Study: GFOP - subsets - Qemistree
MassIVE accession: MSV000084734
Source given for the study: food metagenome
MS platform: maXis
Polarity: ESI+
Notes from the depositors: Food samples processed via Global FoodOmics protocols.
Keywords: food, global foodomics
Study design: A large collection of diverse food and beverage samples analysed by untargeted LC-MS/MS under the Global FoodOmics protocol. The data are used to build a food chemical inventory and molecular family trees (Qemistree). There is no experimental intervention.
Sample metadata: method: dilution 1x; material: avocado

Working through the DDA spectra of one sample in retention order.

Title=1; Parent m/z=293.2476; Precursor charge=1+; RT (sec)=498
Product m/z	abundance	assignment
113.0598	999	C6H9O2+ (C13H24 lost)
95.0493	367	C6H7O+ (C13H26O lost)
95.0856	182	C7H11+ (C12H22O2 lost)
81.0703	95	C6H9+
109.1011	79	C8H13+ (C11H20O2 lost)
114.0637	71
293.2482	52	C19H33O2+ precursor
93.0711	43
135.1166	36
79.0550	33
Annotation: Composition C19H33O2+; not identified further.

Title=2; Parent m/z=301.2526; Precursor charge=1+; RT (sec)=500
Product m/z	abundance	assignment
95.0496	999	C6H7O+
95.0857	186	C7H11+
131.0852	167	C10H11+ (C11H22O lost)
81.0342	163	C5H5O+
107.0494	159	C7H7O+ (C14H26 lost)
91.0549	147	C7H7+
79.0549	140	C6H7+
105.0700	134	C8H9+ (C13H24O lost)
81.0707	134	C6H9+
93.0701	126	C7H9+
67.0552	125	C5H7+
145.1008	111	C11H13+ (C10H20O lost)
119.0859	107	C9H11+ (C12H22O lost)
117.0703	94	C9H9+ (C12H24O lost)
133.1011	94	C10H13+ (C11H20O lost)
121.1011	90
109.1015	85	C8H13+ (C13H20O lost)
121.0642	84	C8H9O+ (C13H24 lost)
107.0853	81	C8H11+ (C13H22O lost)
105.0452	80
135.1165	71
159.1175	65	C12H15+ (C9H18O lost)
129.0703	65	C10H9+ (C11H24O lost)
301.2524	63	C21H33O+ precursor
147.1161	63	C11H15+ (C10H18O lost)
135.0813	57	C9H11O+ (C12H22 lost)
143.0845	55
171.1159	46
157.1006	46	C12H13+ (C9H20O lost)
96.0531	45
161.1318	37
109.0650	36
173.1312	33
103.0545	31
Annotation: Composition C21H33O+; not identified further.

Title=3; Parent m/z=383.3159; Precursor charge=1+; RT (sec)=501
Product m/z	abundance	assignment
95.0861	999	C7H11+
121.1012	990
135.1167	765
109.1013	699	C8H13+
93.0705	570	C7H9+
81.0710	564	C6H9+
107.0856	547	C8H11+
133.1009	435	C10H13+
147.1165	364	C11H15+
149.1320	311	C11H17+
119.0856	294	C9H11+
161.1322	292	C12H17+
105.0699	264	C8H9+
79.0550	257	C6H7+
91.0549	254	C7H7+
123.1170	230	C9H15+
305.2844	224	C21H37O+ (C2H6O3 lost)
175.1481	216	C13H19+
287.2728	210	C21H35+ (C2H8O4 lost)
163.1478	155	C12H19+
137.1323	144	C10H17+
191.1788	126	C14H23+ (C9H20O4 lost)
205.1951	122	C15H25+ (C8H18O4 lost)
67.0558	120
177.1636	118	C13H21+
83.0866	108	C6H11+
97.1017	100	C7H13+
189.1642	98	C14H21+ (C9H22O4 lost)
122.1048	87
151.1474	82	C11H19+
145.1007	78	C11H13+
136.1198	77
131.0853	75	C10H11+
134.1045	69
96.0895	68
105.0451	63
Annotation: Likely formula C23H42O4 ([M+H]+, ion C23H43O4+).

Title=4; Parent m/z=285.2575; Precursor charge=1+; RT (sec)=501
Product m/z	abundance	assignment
121.1012	999
135.1161	729
93.0708	649	C7H9+ (C14H24 lost)
133.1009	580	C10H13+ (C11H20 lost)
147.1165	573	C11H15+ (C10H18 lost)
107.0853	569	C8H11+ (C13H22 lost)
95.0857	501	C7H11+ (C14H22 lost)
119.0858	492	C9H11+ (C12H22 lost)
105.0702	482	C8H9+ (C13H24 lost)
161.1325	410	C12H17+ (C9H16 lost)
91.0544	391	C7H7+ (C14H26 lost)
81.0710	371
145.1004	361
175.1474	307	C13H19+ (C8H14 lost)
131.0850	297	C10H11+ (C11H22 lost)
109.1011	293	C8H13+ (C13H20 lost)
79.0550	291	C6H7+
283.2424	257
149.1317	218
159.1183	197
205.1952	191	C15H25+ (C6H8 lost)
189.1647	182	C14H21+ (C7H12 lost)
129.0705	179	C10H9+ (C11H24 lost)
123.1167	176	C9H15+ (C12H18 lost)
143.0860	164	C11H11+ (C10H22 lost)
171.1152	156
191.1783	155
173.1330	153	C13H17+ (C8H16 lost)
177.1651	137
285.2576	130	C21H33+ precursor
203.1794	121	C15H23+ (C6H10 lost)
67.0555	117
163.1483	106	C12H19+ (C9H14 lost)
185.1321	105	C14H17+ (C7H16 lost)
199.1476	102	C15H19+ (C6H14 lost)
105.0468	97
Annotation: Composition C21H33+; not identified further.

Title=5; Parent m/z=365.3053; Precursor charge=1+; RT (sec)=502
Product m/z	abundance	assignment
95.0860	999	C7H11+
121.1011	670
81.0707	561	C6H9+
107.0857	499	C8H11+
109.1016	495	C8H13+
93.0707	489	C7H9+
135.1167	466
95.0498	407	C6H7O+
133.1008	345	C10H13+
79.0552	258	C6H7+
119.0856	255	C9H11+
147.1159	252
91.0548	249	C7H7+
105.0703	243	C8H9+
96.0531	215
149.1328	206	C11H17+
67.0560	199
161.1321	143	C12H17+
123.1163	140	C9H15+
175.1479	135	C13H19+ (C10H22O3 lost)
83.0870	102
137.1331	93	C10H17+
105.0450	93
97.1015	89	C7H13+
81.0345	84	C5H5O+
163.1485	83	C12H19+
110.1050	82
96.0895	79
287.2732	77	C21H35+ (C2H6O3 lost)
122.1056	73
177.1633	71	C13H21+ (C10H20O3 lost)
151.1472	69
189.1633	67	C14H21+ (C9H20O3 lost)
94.0733	66
305.2833	65	C21H37O+ (C2H4O2 lost)
306.2803	62
Annotation: Composition C23H41O3+; not identified further.

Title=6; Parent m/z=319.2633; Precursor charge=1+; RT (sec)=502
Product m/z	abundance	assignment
95.0861	999	C7H11+
95.0494	871	C6H7O+
85.0292	817	C4H5O2+
93.0703	774	C7H9+
135.1172	650
121.1010	635
107.0855	634	C8H11+
105.0699	615	C8H9+
131.0851	612	C10H11+ (C11H24O2 lost)
81.0709	607	C6H9+
119.0855	577	C9H11+
113.0599	574	C6H9O2+
91.0550	542	C7H7+
133.1011	524	C10H13+ (C11H22O2 lost)
109.1013	466	C8H13+
145.1012	463	C11H13+ (C10H22O2 lost)
147.1169	437	C11H15+ (C10H20O2 lost)
79.0551	406	C6H7+
159.1168	372	C12H15+ (C9H20O2 lost)
117.0697	335	C9H9+
67.0558	289
143.0859	284	C11H11+ (C10H24O2 lost)
149.1328	282	C11H17+ (C10H18O2 lost)
301.2521	269	C21H33O+ (H2O lost)
161.1316	262
107.0496	243	C7H7O+
149.0963	224	C10H13O+ (C11H22O lost)
135.0797	217	C9H11O+ (C12H24O lost)
319.2618	215	C21H35O2+ precursor
121.0643	204	C8H9O+ (C13H26O lost)
129.0702	198	C10H9+ (C11H26O2 lost)
105.0455	195
157.1003	194
185.1313	190
171.1159	189
109.0645	183	C7H9O+
Annotation: Composition C21H35O2+; not identified further.
Possible structures for C21H34O2 [M+H]+ (probability): 1-Hydroxy-2,5,12,15-heneicosatetraen-4-one, CCCCCC=CCC=CCCCCCC=CC(=O)C=CCO: 0.26 | henicosa-12,15,18-triene-2,4-dione, CCC=CCC=CCC=CCCCCCCCC(=O)CC(C)=O: 0.05 | none of these: 0.69

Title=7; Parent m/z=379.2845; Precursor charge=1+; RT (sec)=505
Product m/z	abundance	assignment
113.0598	999	C6H9O2+
95.0497	479	C6H7O+
135.1168	146
121.1011	125
301.2522	106	C21H33O+ (C2H6O3 lost)
131.0852	105	C10H11+
133.1010	102	C10H13+
93.0704	97	C7H9+
95.0858	96	C7H11+
145.1011	93	C11H13+
107.0492	82	C7H7O+
147.1165	79	C11H15+
119.0855	79	C9H11+
219.2104	79	C16H27+ (C7H12O4 lost)
107.0855	76	C8H11+
105.0700	69	C8H9+
81.0708	68	C6H9+
109.1016	66	C8H13+
91.0547	65	C7H7+
114.0630	64
139.0751	59	C8H11O2+
159.1167	59	C12H15+
81.0345	57	C5H5O+
149.1324	54	C11H17+
171.1164	52	C13H15+
79.0551	51	C6H7+
121.0644	51	C8H9O+
117.0695	49	C9H9+
161.1322	49	C12H17+
319.2630	46	C21H35O2+ (C2H4O2 lost)
135.0804	45	C9H11O+
173.1326	45	C13H17+
143.0852	39
67.0556	39
87.0448	38
157.1012	38
Annotation: Ion formula probably C23H39O4+.

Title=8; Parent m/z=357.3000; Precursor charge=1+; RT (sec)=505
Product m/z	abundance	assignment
95.0859	999	C7H11+
109.1015	684	C8H13+
95.0496	564	C6H7O+
81.0708	559	C6H9+
121.1011	384
135.1167	372
123.1169	268	C9H15+
93.0702	250	C7H9+
107.0857	235	C8H11+
149.1328	193	C11H17+
79.0556	172
67.0559	164
107.0495	136	C7H7O+
83.0862	129	C6H11+
261.2562	122
97.1016	115	C7H13+
81.0342	95	C5H5O+
137.1323	88	C10H17+
91.0552	84	C7H7+
279.2668	77
121.0647	76	C8H9O+
163.1479	75	C12H19+ (C9H22O4 lost)
301.2527	73
96.0893	72
131.0854	71	C10H11+
69.0713	70
105.0697	65	C8H9+
119.0854	64	C9H11+
133.1013	55	C10H13+
105.0451	50
135.0809	47	C9H11O+
117.0706	47	C9H9+
110.1048	47
145.1025	47
154.0855	44
151.1481	39
Annotation: Composition C21H41O4+; not identified further.

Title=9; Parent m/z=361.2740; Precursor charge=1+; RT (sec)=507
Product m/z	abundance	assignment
95.0496	999	C6H7O+
107.0493	248	C7H7O+
301.2526	191	C21H33O+ (C2H4O2 lost)
81.0341	174	C5H5O+
95.0860	156	C7H11+
131.0851	127	C10H11+
93.0703	126	C7H9+
121.0646	123	C8H9O+
81.0707	121	C6H9+
121.1014	119
109.1012	109	C8H13+
105.0701	104	C8H9+
135.0802	101	C9H11O+
91.0545	97	C7H7+
133.1010	97	C10H13+
145.1008	96	C11H13+
67.0559	95
135.1164	94
107.0856	91	C8H11+
119.0853	89	C9H11+
79.0551	86	C6H7+
205.1586	86	C14H21O+ (C9H16O2 lost)
117.0698	84	C9H9+
147.1167	80	C11H15+
96.0531	71
129.0697	69	C10H9+
171.1166	61	C13H15+ (C10H22O3 lost)
143.0847	56	C11H11+
161.1330	55	C12H17+
157.1010	55	C12H13+
159.1163	49	C12H15+
283.2408	48
185.1323	45	C14H17+ (C9H20O3 lost)
149.1316	44
105.0448	44
173.1327	40	C13H17+ (C10H20O3 lost)
Annotation: Composition C23H37O3+; not identified further.

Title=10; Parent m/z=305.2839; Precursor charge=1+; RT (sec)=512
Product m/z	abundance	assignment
95.0861	999	C7H11+
81.0707	615	C6H9+
109.1017	607	C8H13+ (C13H24O lost)
121.1013	576
305.2839	571	C21H37O+ precursor
107.0857	485	C8H11+ (C13H26O lost)
93.0701	462	C7H9+
135.1162	460
119.0856	436	C9H11+ (C12H26O lost)
133.1012	423	C10H13+ (C11H24O lost)
105.0703	325	C8H9+
91.0545	324	C7H7+
81.0342	314	C5H5O+
79.0556	269
287.2737	267	C21H35+ (H2O lost)
147.1166	265	C11H15+ (C10H22O lost)
161.1322	247	C12H17+ (C9H20O lost)
149.1327	237	C11H17+ (C10H20O lost)
123.1175	236	C9H15+ (C12H22O lost)
67.0556	141
123.0814	136	C8H11O+ (C13H26 lost)
137.1309	130
97.0647	118	C6H9O+
137.0969	112	C9H13O+ (C12H24 lost)
83.0863	111	C6H11+
175.1477	105	C13H19+ (C8H18O lost)
163.1488	101	C12H19+ (C9H18O lost)
105.0454	99
97.1011	98	C7H13+
205.1953	97	C15H25+ (C6H12O lost)
151.1484	90	C11H19+ (C10H18O lost)
83.0491	83	C5H7O+
95.0503	83
191.1794	78	C14H23+ (C7H14O lost)
109.0665	72
177.1623	68
Annotation: Composition C21H37O+; not identified further.

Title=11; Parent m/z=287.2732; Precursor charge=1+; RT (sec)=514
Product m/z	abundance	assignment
121.1012	999
133.1010	810	C10H13+ (C11H22 lost)
287.2730	776	C21H35+ precursor
135.1172	712
147.1167	682	C11H15+ (C10H20 lost)
93.0703	603	C7H9+ (C14H26 lost)
105.0700	583	C8H9+ (C13H26 lost)
107.0857	582	C8H11+ (C13H24 lost)
119.0852	521	C9H11+ (C12H24 lost)
95.0860	484	C7H11+ (C14H24 lost)
161.1322	470	C12H17+ (C9H18 lost)
91.0548	410	C7H7+ (C14H28 lost)
109.1015	374	C8H13+ (C13H22 lost)
175.1485	356	C13H19+ (C8H16 lost)
81.0708	344	C6H9+
149.1322	307	C11H17+ (C10H18 lost)
79.0551	259	C6H7+
205.1952	202	C15H25+ (C6H10 lost)
191.1788	164	C14H23+ (C7H12 lost)
189.1647	155	C14H21+ (C7H14 lost)
163.1479	140	C12H19+ (C9H16 lost)
177.1644	118	C13H21+ (C8H14 lost)
105.0455	116
123.1162	97	C9H15+ (C12H20 lost)
67.0562	97
137.1312	87
203.1782	83
162.1351	73
134.1047	68
122.1027	67
245.2278	65
94.0750	64
148.1188	61
145.1001	59
131.0856	56	C10H11+ (C11H24 lost)
106.0744	55
Annotation: Composition C21H35+; not identified further.

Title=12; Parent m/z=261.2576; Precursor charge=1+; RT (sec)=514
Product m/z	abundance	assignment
93.0705	999	C7H9+ (C12H24 lost)
91.0550	539	C7H7+ (C12H26 lost)
105.0451	500
107.0855	460	C8H11+ (C11H22 lost)
135.1170	389
121.1012	359
79.0549	343	C6H7+ (C13H26 lost)
95.0862	207	C7H11+ (C12H22 lost)
105.0694	173	C8H9+ (C11H24 lost)
81.0705	172	C6H9+ (C13H24 lost)
95.0494	165
77.0399	147
149.1327	124	C11H17+ (C8H16 lost)
133.1011	106	C10H13+ (C9H20 lost)
261.2575	102	C19H33+ precursor
109.1024	72
119.0847	61	C9H11+ (C10H22 lost)
94.0735	59
147.1165	45	C11H15+ (C8H18 lost)
163.1490	43	C12H19+ (C7H14 lost)
119.0622	39
106.0480	38
122.1049	36
136.1192	36
123.1149	31
Annotation: Composition C19H33+; not identified further.

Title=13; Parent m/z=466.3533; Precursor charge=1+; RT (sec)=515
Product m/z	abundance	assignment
86.0973	999	C5H12N+
132.1019	834	C6H14NO2+
402.3366	266	C26H44NO2+ (CH2O2 + H2O lost)
263.2364	204	C18H31O+
384.3274	185	C26H42NO+ (CH6O4 lost)
95.0862	179	C7H11+
133.1031	162
109.1011	143	C8H13+
271.2423	128	C20H31+ (C7H17NO5 lost)
317.2484	117	C21H33O2+ (C6H15NO3 lost)
123.1168	101	C9H15+
121.1016	99
135.1168	99
145.1006	96	C11H13+
147.1164	95	C11H15+
81.0711	90
131.0862	90	C10H11+
420.3488	87	C26H46NO3+ (CH2O2 lost)
289.2517	87
119.0858	81	C9H11+
403.3395	80
149.1325	77	C11H17+
173.1320	75	C13H17+
299.2366	75
159.1167	73	C12H15+
161.1321	72	C12H17+
107.0850	71	C8H11+
245.2255	71
175.1479	66	C13H19+
163.1472	66
374.3428	62	C25H44NO+ (C2H4O4 lost)
137.1323	61	C10H17+
87.1003	61
93.0699	53	C7H9+
189.1637	53	C14H21+
315.2308	53
Annotation: Likely formula C27H47NO5 ([M+H]+, ion C27H48NO5+).

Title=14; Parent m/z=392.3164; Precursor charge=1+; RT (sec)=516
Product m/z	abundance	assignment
360.2902	999	C23H38NO2+ (CH4O lost)
342.2794	667	C23H36NO+ (CH6O2 lost)
361.2939	231
122.0600	167	C7H8NO+
343.2824	153
152.0705	135	C8H10NO2+
136.0757	122	C8H10NO+
332.2948	103	C22H38NO+ (C2H4O2 lost)
140.0706	92	C7H10NO2+
114.0551	61	C5H8NO2+
362.3011	53
154.0856	42	C8H12NO2+
124.0758	42	C7H10NO+
135.0678	41
86.0611	40
134.0596	36
390.2998	35
95.0858	33
333.2980	31
Annotation: Composition C24H42NO3+; not identified further.

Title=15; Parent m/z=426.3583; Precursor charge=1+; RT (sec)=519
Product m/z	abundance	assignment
135.1163	999
219.2101	574	C16H27+
121.1018	541
95.0862	441	C7H11+
81.0712	399
109.1012	328	C8H13+
149.1329	314	C11H17+
137.1322	281	C10H17+
123.1163	261	C9H15+
83.0866	245
113.0595	220	C6H9O2+
107.0867	171	C8H11+
220.2142	160
93.0712	155
95.0483	125	C6H7O+
145.1023	113	C11H13+
97.1022	107	C7H13+
136.1205	102
177.1640	96	C13H21+
122.1057	87
67.0562	87
163.1485	84	C12H19+
133.1008	82	C10H13+
301.2566	75
151.1507	75
169.1592	72	C11H21O+
138.1347	67
119.0856	65	C9H11+
147.1162	59	C11H15+
79.0544	57	C6H7+
96.0919	49
85.0276	49	C4H5O2+
265.2514	44
131.0847	42
410.3063	42
161.1312	41
Annotation: Likely formula C25H44O4 ([M+NH4]+, ion C25H48NO4+).

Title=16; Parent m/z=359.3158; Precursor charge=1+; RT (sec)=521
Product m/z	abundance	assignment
95.0862	999	C7H11+
109.1013	658	C8H13+
81.0709	427	C6H9+
123.1167	207	C9H15+
97.1013	182	C7H13+
83.0863	143	C6H11+
137.1324	112	C10H17+
281.2842	111	C19H37O+ (C2H6O3 lost)
111.1176	99	C8H15+
121.1018	97
67.0553	96
96.0893	69
145.1016	67	C11H13+
285.2583	65
79.0546	64	C6H7+
93.0702	61	C7H9+
135.1165	60
110.1048	58
151.1479	57	C11H19+
69.0710	54
131.0851	40	C10H11+
91.0557	38
133.1019	38
263.2747	37
107.0840	36
247.2430	33
159.1156	30
Annotation: Likely formula C21H42O4 ([M+H]+, ion C21H43O4+). Class: Fatty Acyls.
Possible structures for C21H42O4 [M+H]+ (probability): CCCCCCCCCCCCCCCC(O)CC(O)COC(C)=O (in silico): 0.19 | methyl 3,8-dihydroxyicosanoate, CCCCCCCCCCCCC(O)CCCCC(O)CC(=O)OC: 0.03 | none of these: 0.78

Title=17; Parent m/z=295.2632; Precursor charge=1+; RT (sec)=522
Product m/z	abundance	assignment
113.0599	999	C6H9O2+ (C13H26 lost)
95.0495	675	C6H7O+
295.2629	138	C19H35O2+ precursor
81.0707	133	C6H9+
95.0862	125	C7H11+
85.0292	124	C4H5O2+
105.0706	101	C8H9+ (C11H26O2 lost)
109.1014	75	C8H13+ (C11H22O2 lost)
109.0643	73	C7H9O+ (C12H26O lost)
71.0505	72
114.0635	71
91.0547	67	C7H7+
133.1007	66	C10H13+ (C9H22O2 lost)
105.0454	65
79.0553	64	C6H7+
107.0856	63	C8H11+ (C11H24O2 lost)
67.0557	61
93.0709	60	C7H9+
119.0844	54
277.2515	53
147.1177	43	C11H15+ (C8H20O2 lost)
121.1001	38
96.0530	38
123.0813	36
135.1171	36
83.0499	33
83.0866	32
Annotation: Composition C19H35O2+; not identified further.

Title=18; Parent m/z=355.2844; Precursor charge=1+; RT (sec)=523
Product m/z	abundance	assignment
113.0598	999	C6H9O2+
277.2526	480	C19H33O+ (C2H6O3 lost)
95.0496	459	C6H7O+
295.2635	297	C19H35O2+ (C2H4O2 lost)
278.2562	84
114.0633	59
296.2662	48
96.0529	34
Annotation: Likely formula C21H38O4 ([M+H]+, ion C21H39O4+).
Possible structures for C21H38O4 [M+H]+ (probability): Persenone B, CCCCCCCCCCCCCC=CC(=O)CC(O)COC(C)=O: 0.38 | [(2R,3R,4R)-2-methyl-5-oxo-4-tetradecyloxolan-3-yl] acetate, CCCCCCCCCCCCCCC1C(=O)OC(C)C1OC(C)=O: 0.04 | 7-(2-hydroxytetradecyl)-2,6-dioxabicyclo[3.3.1]nonan-3-one, CCCCCCCCCCCCC(O)CC1CC2CC(CC(=O)O2)O1: 0.03 | none of these: 0.55
